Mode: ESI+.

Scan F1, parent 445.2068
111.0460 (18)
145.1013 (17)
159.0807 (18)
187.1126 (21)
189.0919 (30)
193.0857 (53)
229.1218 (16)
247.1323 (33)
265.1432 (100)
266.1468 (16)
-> C21H32O10, [M+H]+, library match (level 2). SMILES CC(C=CC1(O)C2(C)COC1(C)CC(OC1OC(CO)C(O)C(O)C1O)C2)=CC(=O)O No standard was run, so an isomer is possible. tR 2.5 min.
Assigned peaks: m/z 145.1013 C11H13+; m/z 159.0807 C11H11O+; m/z 187.1126 C13H15O+; m/z 189.0919 C12H13O2+; m/z 193.0857 C11H13O3+; m/z 229.1218 C15H17O2+; m/z 247.1323 C15H19O3+; m/z 265.1432 C15H21O4+

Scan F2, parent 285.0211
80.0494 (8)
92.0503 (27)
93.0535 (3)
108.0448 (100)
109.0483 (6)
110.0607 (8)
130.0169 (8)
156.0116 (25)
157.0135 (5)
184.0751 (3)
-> Level 3: C10H9ClN4O2S | [M+H]+ | Sulfachloropyridazine or isomer | N(c1ccc(Cl)nn1)S(=O)(=O)c1ccc(N)cc1. Class: Benzenoids > Benzene and substituted derivatives. tR 2.7 min.
Assigned peaks: m/z 80.0494 C5H6N+; m/z 92.0503 C6H6N+; m/z 108.0448 C6H6NO+; m/z 110.0607 C6H8NO+; m/z 130.0169 C4H5ClN3+; m/z 156.0116 C6H6NO2S+

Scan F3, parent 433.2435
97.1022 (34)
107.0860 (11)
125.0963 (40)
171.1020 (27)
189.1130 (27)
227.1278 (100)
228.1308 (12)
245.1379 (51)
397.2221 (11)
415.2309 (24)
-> Tentative composition C21H37O9+. tR 4.3 min.
Assigned peaks: m/z 97.1022 C7H13+; m/z 107.0860 C8H11+; m/z 125.0963 C8H13O+; m/z 171.1020 C9H15O3+; m/z 189.1130 C9H17O4+; m/z 227.1278 C12H19O4+; m/z 245.1379 C12H21O5+; m/z 397.2221 C21H33O7+ (loss of 2 H2O); m/z 415.2309 C21H35O8+ (loss of H2O)

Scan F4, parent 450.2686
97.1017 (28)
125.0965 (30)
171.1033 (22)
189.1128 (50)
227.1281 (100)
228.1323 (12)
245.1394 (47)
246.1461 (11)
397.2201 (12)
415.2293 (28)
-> Composition C21H40NO9+; not identified further. Likely class: Glycerolipids. Confidence 1.00. tR 4.3 min.
Assigned peaks: m/z 97.1017 C7H13+; m/z 125.0965 C8H13O+; m/z 171.1033 C12H13N+•; m/z 189.1128 C9H17O4+; m/z 227.1281 C12H19O4+; m/z 245.1394 C12H21O5+; m/z 397.2201 C21H33O7+ (loss of 2 H2O + NH3)

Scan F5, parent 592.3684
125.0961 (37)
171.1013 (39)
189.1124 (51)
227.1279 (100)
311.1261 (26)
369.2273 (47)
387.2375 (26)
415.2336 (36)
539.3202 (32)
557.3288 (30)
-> Likely formula C29H50O11 ([M+NH4]+, ion C29H54NO11+). Confidence 0.95. tR 5.1 min.
Assigned peaks: m/z 125.0961 C8H13O+; m/z 171.1013 C9H15O3+; m/z 189.1124 C9H17O4+; m/z 227.1279 C12H19O4+; m/z 311.1261 C19H19O4+; m/z 369.2273 C20H33O6+; m/z 387.2375 C20H35O7+; m/z 415.2336 C21H35O8+; m/z 539.3202 C29H47O9+ (loss of 2 H2O + NH3); m/z 557.3288 C29H49O10+ (loss of H2O + NH3)

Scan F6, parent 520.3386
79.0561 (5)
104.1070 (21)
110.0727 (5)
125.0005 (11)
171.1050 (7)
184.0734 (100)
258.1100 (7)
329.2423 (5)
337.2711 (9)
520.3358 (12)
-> lysophosphatidylcholine; LPC 18:2; C26H50NO7P; [M+H]+. tR 6.0 min.
Assigned peaks: m/z 104.1070 C5H14NO+; m/z 125.0005 C2H6O4P+; m/z 184.0734 C5H15NO4P+; m/z 258.1100 C8H21NO6P+; m/z 520.3358 C26H51NO7P+ (precursor)

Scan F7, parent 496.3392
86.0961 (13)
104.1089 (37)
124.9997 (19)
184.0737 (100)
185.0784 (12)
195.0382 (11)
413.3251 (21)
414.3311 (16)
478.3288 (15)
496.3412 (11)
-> Composition C24H51NO7P+; not identified further. Likely class: Glycerophospholipids. Confidence 1.00. tR 6.4 min.
Assigned peaks: m/z 86.0961 C5H12N+; m/z 124.9997 C2H6O4P+; m/z 184.0737 C5H15NO4P+; m/z 478.3288 C24H49NO6P+ (loss of H2O); m/z 496.3412 C24H51NO7P+ (precursor)

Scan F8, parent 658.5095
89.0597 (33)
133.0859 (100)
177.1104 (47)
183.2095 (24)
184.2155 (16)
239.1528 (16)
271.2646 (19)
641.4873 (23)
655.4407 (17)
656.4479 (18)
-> Likely formula C33H68O11 ([M+NH4]+, ion C33H72NO11+). Likely class: Organooxygen compounds. Confidence 0.99. tR 6.6 min.
Assigned peaks: m/z 89.0597 C4H9O2+; m/z 133.0859 C6H13O3+; m/z 239.1528 C13H21NO3+•; m/z 271.2646 C17H35O2+; m/z 641.4873 C33H69O11+ (loss of NH3)
Structure candidates for C33H68O11 [M+NH4]+, most likely first: C13-Alcohol-10-ethoxylate, CCCCCCCCCCCCCOCCOCCOCCOCCOCCOCCOCCOCCOCCOCCO, p=0.45; CC(C)CCCCCCCCCCOCCOCCOCCOCCOCCOCCOCCOCCOCCOCCO, p=0.11; CCC(C)CCCCCCCCCOCCOCCOCCOCCOCCOCCOCCOCCOCCOCCO (in silico), p=0.03; not listed, p=0.41

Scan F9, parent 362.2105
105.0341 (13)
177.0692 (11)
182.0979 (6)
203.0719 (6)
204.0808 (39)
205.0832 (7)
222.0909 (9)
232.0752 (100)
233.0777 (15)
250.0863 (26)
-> [M+H]+ of C24H27NO2. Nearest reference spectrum Octocrylene, c1cccc(C(=C(C#N)C(=O)OCC(CC)CCCC)c2ccccc2)c1; the fit is partial, so an isomer is as likely. tR 7.2 min.
Assigned peaks: m/z 105.0341 C7H5O+; m/z 177.0692 C14H9+; m/z 204.0808 C15H10N+; m/z 232.0752 C16H10NO+; m/z 250.0863 C16H12NO2+

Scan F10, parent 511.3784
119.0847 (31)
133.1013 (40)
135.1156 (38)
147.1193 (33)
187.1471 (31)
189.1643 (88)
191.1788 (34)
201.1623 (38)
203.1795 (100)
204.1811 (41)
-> Composition C33H51O4+; not identified further. Likely class: Prenol lipids. Confidence 1.00. tR 7.9 min.
Assigned peaks: m/z 119.0847 C9H11+; m/z 133.1013 C10H13+; m/z 187.1471 C14H19+; m/z 189.1643 C14H21+; m/z 191.1788 C14H23+; m/z 203.1795 C15H23+

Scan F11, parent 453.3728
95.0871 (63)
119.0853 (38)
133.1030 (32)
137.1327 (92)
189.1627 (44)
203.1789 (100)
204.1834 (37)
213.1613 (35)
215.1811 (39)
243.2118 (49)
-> Composition C31H49O2+; not identified further. Likely class: Prenol lipids. Confidence 0.99. tR 8.8 min.
Assigned peaks: m/z 119.0853 C9H11+; m/z 137.1327 C10H17+; m/z 189.1627 C14H21+; m/z 203.1789 C15H23+; m/z 243.2118 C18H27+

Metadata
Sample origin: Homo sapiens
Instrument: maXis
Side: Left
Method: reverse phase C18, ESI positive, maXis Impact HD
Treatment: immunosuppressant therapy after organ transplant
Extract: methanol 100%
Clinical group: transplant recipients, chronic illness
Time: lab visit
Material: hand skin swab
Study: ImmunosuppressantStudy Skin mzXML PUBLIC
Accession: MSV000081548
